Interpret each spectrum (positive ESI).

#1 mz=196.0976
strong (>30%): 119.050 [C8H7O+ (C2H7NO2 lost)] 123.045 [C7H7O2+ (C3H7NO lost)] 135.068 [C8H9NO+•] 150.092 [C9H12NO+ (CH2O2 lost)]
medium (5-30%): 91.056 [C7H7+ (C3H7NO3 lost)] 95.050 [C6H7O+ (C4H7NO2 lost)] 103.055 [C8H7+ (C2H7NO3 lost)] 107.050 [C7H7O+ (C3H7NO2 lost)] 109.065 [C7H9O+ (C3H5NO2 lost)] 121.065 [C8H9O+ (C2H5NO2 lost)] 134.060 [C8H8NO+ (C2H6O2 lost)] 136.071 147.045 [C9H7O2+ (CH7NO lost)] 151.095
Annotation?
Likely formula C10H13NO3 ([M+H]+, ion C10H14NO3+). (p = 0.98). Retention 0.3 min.
Ranked candidates for C10H13NO3 [M+H]+: N-Methyltyrosine, CNC(Cc1ccc(O)cc1)C(=O)O: 0.43; something else: 0.57

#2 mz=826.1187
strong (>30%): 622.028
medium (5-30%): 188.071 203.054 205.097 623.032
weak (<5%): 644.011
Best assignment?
Unassigned. Retention 0.9 min.

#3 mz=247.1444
strong (>30%): 118.066 [C8H8N+ (C6H11NO2 lost)] 144.081 [C10H10N+ (C4H9NO2 lost)] 146.061 [C9H8NO+ (C5H11NO lost)] 188.071 [C11H10NO2+ (C3H9N lost)]
medium (5-30%): 115.055 [C9H7+ (C5H12N2O2 lost)] 142.068 143.073 [C10H9N+•] 147.063 170.060
Which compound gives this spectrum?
The ion is C14H19N2O2+. Class: Carboxylic acids and derivatives. (p = 1.00). Retention 1.4 min.

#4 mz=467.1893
strong (>30%): 305.136 [C15H22NaO5+ (C6H10O5 lost)] 467.189 [C21H32NaO10+ (precursor)]
medium (5-30%): 287.126 [C15H20NaO4+ (C6H12O6 lost)] 306.139
Annotation?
Likely formula C21H32O10 ([M+Na]+, ion C21H32NaO10+). (p = 0.98). Retention 1.6 min.

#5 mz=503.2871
strong (>30%): 151.040 [C8H7O3+] 208.097 [C11H14NO3+] 279.171 [C15H23N2O3+]
medium (5-30%): 209.100 280.174 503.287 [C26H39N4O6+ (precursor)]
Which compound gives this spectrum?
Likely formula C26H38N4O6 ([M+H]+, ion C26H39N4O6+). (p = 0.98). Retention 2.3 min.
Ranked candidates for C26H38N4O6 [M+H]+: COc1cc(C(=O)NCCCNCCCCNCCCNC(=O)c2ccc(O)c(OC)c2)ccc1O: 0.18; O=C(Cc1ccc(O)c(O)c1)NCCCNCCCCNCCCNC(=O)Cc1ccc(O)c(O)c1: 0.17; COc1ccc(O)c(C(=O)NCCCNCCCCNCCCNC(=O)c2cc(OC)ccc2O)c1 (in silico): 0.03; something else: 0.62

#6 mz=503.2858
strong (>30%): 208.097 [C11H14NO3+] 279.171 [C15H23N2O3+]
medium (5-30%): 151.041 209.102 280.174 503.286 [C26H39N4O6+ (precursor)]
Which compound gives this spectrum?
Likely formula C26H38N4O6 ([M+H]+, ion C26H39N4O6+). (p = 0.98). Retention 2.8 min.
Ranked candidates for C26H38N4O6 [M+H]+: COc1cc(C(=O)NCCCNCCCCNCCCNC(=O)c2ccc(O)c(OC)c2)ccc1O: 0.15; O=C(Cc1ccc(O)c(O)c1)NCCCNCCCCNCCCNC(=O)Cc1ccc(O)c(O)c1: 0.15; COc1ccc(O)c(C(=O)NCCCNCCCCNCCCNC(=O)c2cc(OC)ccc2O)c1 (in silico): 0.03; something else: 0.67

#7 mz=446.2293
strong (>30%): 151.040 [C8H7O3+] 208.097 [C11H14NO3+]
medium (5-30%): 152.043 209.100 222.114 [C12H16NO3+] 279.171 [C15H23N2O3+ (C8H9NO3 lost)] 296.197 [C15H26N3O3+ (C8H6O3 lost)] 446.229 [C23H32N3O6+ (precursor)]
Best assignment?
Likely formula C23H31N3O6 ([M+H]+, ion C23H32N3O6+). (p = 0.96). Retention 3.4 min.
Ranked candidates for C23H31N3O6 [M+H]+: COc1cc(C(=O)NCCCCNCCCNC(=O)c2ccc(O)c(OC)c2)ccc1O (in silico): 0.14; O=C(Cc1ccc(O)c(O)c1)NCCCCNCCCNC(=O)Cc1ccc(O)c(O)c1: 0.11; COc1cccc(C(=O)NCCCCNCCCNC(=O)c2cccc(OC)c2O)c1O (in silico): 0.04; something else: 0.71

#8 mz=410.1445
strong (>30%): 144.081 [C10H10N+] 158.097 [C11H12N+] 186.092 [C12H12NO+] 204.102 [C12H14NO2+]
medium (5-30%): 85.029 [C4H5O2+] 99.044 [C5H7O2+] 109.029 [C6H5O2+] 127.040 [C6H7O3+] 130.066 [C9H8N+] 143.073 145.050 [C6H9O4+] 145.084 156.080 157.087 [C8H13O3+] 159.028 159.104 160.078 162.092 [C10H12NO+] 168.081 [C12H10N+] 169.084 174.093 [C11H12NO+] 182.096 184.078 187.095 205.105 210.090 224.107 [C15H14NO+ (C4H10O8 lost)] 252.101 [C13H16O5+•] 253.106 270.111 356.115 [C19H18NO6+ (3 H2O lost)] 374.124 [C19H20NO7+ (2 H2O lost)] 392.134 [C19H22NO8+ (H2O lost)]
weak (<5%): 170.095 234.091 [C16H12NO+ (C3H12O8 lost)] 330.141
Which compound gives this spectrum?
Likely formula C19H23NO9 ([M+H]+, ion C19H24NO9+). (p = 0.95). Retention 4.0 min.

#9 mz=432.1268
strong (>30%): 153.018 [C7H5O4+] 273.076 [C15H13O5+ (C4H10NNaO4 lost)] 388.137 [C18H23NNaO7+ (CO2 lost)] 432.127 [C19H23NNaO9+ (precursor)]
medium (5-30%): 144.081 [C10H10N+] 147.045 [C9H7O2+] 274.082 346.125 389.139
weak (<5%): 271.055 289.055
Annotation?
Likely formula C19H23NO9 ([M+Na]+, ion C19H23NNaO9+). Another ion of the same compound would help confirm this. (p = 0.91). Retention 4.0 min.

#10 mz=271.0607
strong (>30%): 201.055 [C12H9O3+ (C3H2O2 lost)] 271.061 [C15H11O5+ (precursor)]
medium (5-30%): 137.024 [C7H5O3+ (C8H6O2 lost)] 161.024 [C9H5O3+ (C6H6O2 lost)] 173.060 [C11H9O2+ (C4H2O3 lost)] 215.071 [C13H11O3+ (C2O2 lost)]
weak (<5%): 107.051 135.045 [C8H7O2+ (C7H4O3 lost)] 145.065 155.035 [C7H7O4+ (C8H4O lost)] 187.075 [C12H11O2+ (C3O3 lost)] 197.061 [C13H9O2+ (C2H2O3 lost)] 200.049 202.058 225.054 [C14H9O3+ (CH2O2 lost)] 229.049 [C13H9O4+ (C2H2O lost)] 243.066 [C14H11O4+ (CO lost)] 253.050 [C15H9O4+ (H2O lost)]
What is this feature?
The ion is C15H11O5+. (p = 1.00). Retention 4.1 min.

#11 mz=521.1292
strong (>30%): 153.019 [C7H5O4+] 273.076 [C15H13O5+]
medium (5-30%): 147.046 154.024 171.026 271.059 274.080
Which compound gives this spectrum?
The ion is C24H25O13+. Class: Flavonoids. (p = 1.00). Retention 4.3 min.

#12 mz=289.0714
strong (>30%): 153.019 [C7H5O4+ (C8H8O2 lost)] 163.040 [C9H7O3+ (C6H6O3 lost)] 287.056
medium (5-30%): 117.034 [C8H5O+ (C7H8O5 lost)] 135.046 145.028 154.021 203.073 213.055 [C13H9O3+ (C2H4O3 lost)] 217.050 [C12H9O4+ (C3H4O2 lost)] 231.067 [C13H11O4+ (C2H2O2 lost)] 241.051 [C14H9O4+ (CH4O2 lost)] 242.054 269.045 289.069 [C15H13O6+ (precursor)]
weak (<5%): 185.061 [C12H9O2+ (C3H4O4 lost)]
Annotation?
Likely formula C15H12O6 ([M+H]+, ion C15H13O6+). (p = 1.00). Retention 4.4 min.
Ranked candidates for C15H12O6 [M+H]+: Eriodictyol, O=C1CC(c2ccc(O)c(O)c2)Oc2cc(O)cc(O)c21: 0.48; Okanin, O=C(C=Cc1ccc(O)c(O)c1)c1ccc(O)c(O)c1O: 0.06; O=C1c2cc(O)cc(O)c2OCC1c1ccc(O)c(O)c1: 0.04; 2',3,4,4',6'-pentahydroxychalcone, O=C(C=Cc1ccc(O)c(O)c1)c1c(O)cc(O)cc1O: 0.03; something else: 0.39

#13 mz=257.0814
strong (>30%): 137.024 [C7H5O3+ (C8H8O lost)]
medium (5-30%): 119.050 [C8H7O+ (C7H6O3 lost)] 147.045 [C9H7O2+ (C6H6O2 lost)] 211.076 [C14H11O2+ (CH2O2 lost)] 257.082 [C15H13O4+ (precursor)]
weak (<5%): 91.055 [C7H7+ (C8H6O4 lost)] 138.023
Best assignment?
C15H12O4, seen as [M+H]+. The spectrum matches isoliquiritigenin, O=C(C=Cc1ccc(O)cc1)c1ccc(O)cc1O (MSI level 2). The isomer Liquiritigenin (O=C1CC(c2ccc(O)cc2)Oc2cc(O)ccc21) fits about as well. Belongs to Phenylpropanoids and polyketides > Linear 1,3-diarylpropanoids. Retention 5.2 min.

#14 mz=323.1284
strong (>30%): 255.066 [C15H11O4+ (piece *c1cc(-c2coc3cc(O)ccc3c2=O)ccc1O)] 267.066 [C16H11O4+ (piece *Cc1cc(-c2coc3cc(O)ccc3c2=O)ccc1O)]
medium (5-30%): 137.024 [C7H5O3+ (C13H14O lost)] 199.078 211.079 239.070 [C15H11O3+ (C5H8O lost)] 240.072 256.069 268.068 323.130 [C20H19O4+ (precursor)]
weak (<5%): 227.070 [C14H11O3+ (C6H8O lost)]
What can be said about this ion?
Putatively neobavaisoflavone (C20H18O4, [M+H]+): CC(C)=CCc1cc(-c2coc3cc(O)ccc3c2=O)ccc1O Isomers are not excluded. Compound class: Isoflavonoids. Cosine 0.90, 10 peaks. Retention 5.9 min.

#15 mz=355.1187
strong (>30%): 165.019 [C8H5O4+ (C12H14O2 lost)] 299.056 [C16H11O6+ (C4H8 lost)]
medium (5-30%): 183.030 [C8H7O5+ (C12H12O lost)] 281.044 282.047 300.058
weak (<5%): 166.022
Annotation?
Likely formula C20H18O6 ([M+H]+, ion C20H19O6+). Class: Isoflavonoids. (p = 0.99). Retention 6.0 min.
Ranked candidates for C20H18O6 [M+H]+: Luteone, CC(C)=CCc1c(O)cc2occ(-c3ccc(O)cc3O)c(=O)c2c1O: 0.35; Artocarpesin, CC(C)=CCc1c(O)cc2oc(-c3ccc(O)cc3O)cc(=O)c2c1O: 0.04; something else: 0.61

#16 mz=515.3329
strong (>30%): 106.051 [C3H8NO3+] 153.128 [C10H17O+] 240.159 [C13H22NO3+] 258.171 [C13H24NO4+]
medium (5-30%): 135.119 154.133 194.154 [C12H20NO+] 212.166 [C12H22NO2+] 230.176 [C12H24NO3+] 241.166 259.173 276.177 [C20H22N+] 410.290 497.322 [C26H45N2O7+ (H2O lost)]
weak (<5%): 107.086 [C8H11+]
Annotation?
The ion is C26H47N2O8+. Class: Macrolides and analogues. (p = 1.00). Retention 6.8 min.

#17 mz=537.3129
strong (>30%): 537.316 [C26H46N2NaO8+ (precursor)]
medium (5-30%): 262.144 280.151 450.284 [C23H41NNaO6+ (C3H5NO2 lost)]
weak (<5%): 128.032 [C3H7NNaO3+] 519.304 [C26H44N2NaO7+ (H2O lost)]
What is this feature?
The ion is C26H46N2NaO8+. Class: Macrolides and analogues. (p = 0.99). Retention 6.8 min.

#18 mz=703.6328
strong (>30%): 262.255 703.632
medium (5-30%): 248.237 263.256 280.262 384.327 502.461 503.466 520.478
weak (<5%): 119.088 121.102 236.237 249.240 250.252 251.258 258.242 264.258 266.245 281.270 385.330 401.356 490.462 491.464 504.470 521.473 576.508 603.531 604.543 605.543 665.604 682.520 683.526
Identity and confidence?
Not annotated. Retention 9.6 min.

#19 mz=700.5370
strong (>30%): 248.239 [C17H30N+] 262.254 [C18H32N+] 384.328 [C26H42NO+] 502.463 [C33H60NO2+ (C6H14O7 lost)]
medium (5-30%): 249.239 250.252 263.258 266.251 280.262 385.332 400.324 401.350 417.348 490.463 [C32H60NO2+] 503.472 504.470 520.471 521.477 575.501 601.523 603.540 665.597 681.591 682.515
weak (<5%): 219.214 233.226 [C17H29+] 245.224 272.259 [C16H34NO2+] 402.360 [C23H48NO4+] 491.455 682.580
What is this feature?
[M+H]+ of HexCer 33:2;O3, C39H73NO9. (p = 0.91). Retention 9.6 min.

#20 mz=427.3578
strong (>30%): 427.358 [C29H47O2+ (precursor)]
medium (5-30%): 83.088 175.113 [C12H15O+] 409.348 [C29H45O+ (H2O lost)]
weak (<5%): 69.071 [C5H9+] 81.072 97.103 107.086 [C8H11+] 109.103 121.101 [C9H13+] 125.061 133.101 135.118 [C10H15+] 143.085 145.102 [C11H13+] 147.117 [C11H15+] 149.130 157.102 [C12H13+] 159.118 [C12H15+] 161.096 [C11H13O+] 161.132 163.113 [C11H15O+] 173.133 [C13H17+] 189.163 199.150 [C15H19+] 213.163 215.142 225.161 229.162 251.178 253.199 271.207 [C19H27O+ (C10H20O lost)] 367.301 [C26H39O+ (C3H8O lost)] 391.339 [C29H43+ (2 H2O lost)] 392.343 410.352
Best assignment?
The ion is C29H47O2+. Class: Steroids and steroid derivatives. (p = 0.98). Retention 9.8 min.

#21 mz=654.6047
strong (>30%): 262.253 [C18H32N+] 280.264 [C18H34NO+] 298.277 [C18H36NO2+] 636.594 [C40H78NO4+ (H2O lost)] 637.601
medium (5-30%): 81.071 [C6H9+] 245.226 250.255 [C17H32N+] 263.237 [C18H31O+] 264.246 281.267 316.287 [C18H38NO3+] 356.350 600.569 618.588 619.594 638.581 654.603 [C40H80NO5+ (precursor)]
weak (<5%): 119.086 [C9H11+] 147.117 [C11H15+] 219.212 [C16H27+] 268.265 [C17H34NO+] 299.283 620.593
Annotation?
Likely formula C40H79NO5 ([M+H]+, ion C40H80NO5+). Class: Sphingolipids. (p = 0.99). Retention 12.3 min.

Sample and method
Source given for the study: food metagenome
Instrument: maXis
Material: food
Extract: ethanol-water
Method: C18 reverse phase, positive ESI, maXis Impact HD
Title: GFOP - Food - Plate1-26;28
Tags: Food, Global FoodOmics, GFOP, Beverage
